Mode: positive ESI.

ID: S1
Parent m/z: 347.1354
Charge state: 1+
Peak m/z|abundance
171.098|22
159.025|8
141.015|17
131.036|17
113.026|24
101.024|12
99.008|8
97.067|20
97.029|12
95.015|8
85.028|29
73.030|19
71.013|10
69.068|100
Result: Composition C15H23O9+; not identified further. Confidence 1.00. Retention time: 281 s.
Annotated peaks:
69.068 C5H9+
71.013 C3H3O2+
73.030 C3H5O2+
85.028 C4H5O2+
97.029 C5H5O2+
99.008 C4H3O3+
101.024 C4H5O3+

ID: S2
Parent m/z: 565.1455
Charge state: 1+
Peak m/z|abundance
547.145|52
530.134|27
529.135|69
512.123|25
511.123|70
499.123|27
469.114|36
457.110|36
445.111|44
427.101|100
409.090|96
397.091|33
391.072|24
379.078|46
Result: [M+H]+ of C26H28O14: Isoschaftoside, O=c1cc(-c2ccc(O)cc2)oc2c(C3OC(CO)C(O)C(O)C3O)c(O)c(C3OCC(O)C(O)C3O)c(O)c12, or an isomer much like it. Confidence 0.94. Retention time: 301 s.
Annotated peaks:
397.091 C21H17O8+
427.101 C22H19O9+
445.111 C22H21O10+
457.110 C23H21O10+
469.114 C24H21O10+ (loss of C2H8O4)
499.123 C25H23O11+ (loss of CH6O3)
511.123 C26H23O11+ (loss of 3 H2O)
529.135 C26H25O12+ (loss of 2 H2O)
547.145 C26H27O13+ (loss of H2O)
Chance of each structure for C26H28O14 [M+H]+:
27% Isoschaftoside, O=c1cc(-c2ccc(O)cc2)oc2c(C3OC(CO)C(O)C(O)C3O)c(O)c(C3OCC(O)C(O)C3O)c(O)c12
25% Schaftoside, O=c1cc(-c2ccc(O)cc2)oc2c(C3OCC(O)C(O)C3O)c(O)c(C3OC(CO)C(O)C(O)C3O)c(O)c12
48% none of these

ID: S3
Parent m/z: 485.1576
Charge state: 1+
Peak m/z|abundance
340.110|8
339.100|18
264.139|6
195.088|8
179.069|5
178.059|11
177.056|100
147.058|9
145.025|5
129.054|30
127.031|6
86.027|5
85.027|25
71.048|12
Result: Composition C22H29O12+; not identified further. Confidence 1.00. Retention time: 402 s.
Annotated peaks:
71.048 C4H7O+
85.027 C4H5O2+
129.054 C6H9O3+
177.056 C10H9O3+
179.069 C10H11O3+
195.088 C7H15O6+

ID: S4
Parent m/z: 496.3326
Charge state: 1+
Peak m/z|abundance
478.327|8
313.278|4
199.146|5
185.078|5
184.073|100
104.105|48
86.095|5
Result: Composition C24H51NO7P+; not identified further. Confidence 0.99. Retention time: 967 s.
Annotated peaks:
86.095 C5H12N+
104.105 C5H14NO+
184.073 C5H15NO4P+
199.146 C15H19+
478.327 C24H49NO6P+ (loss of H2O)

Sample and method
Source: Eremophila subfloccosa
MS platform: micrOTOF-Q II
Preparation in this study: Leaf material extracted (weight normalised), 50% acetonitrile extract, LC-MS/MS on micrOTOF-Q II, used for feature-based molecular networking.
Setting: eremean
Material: leaf extract
Phylogenetic clade: h14
Title: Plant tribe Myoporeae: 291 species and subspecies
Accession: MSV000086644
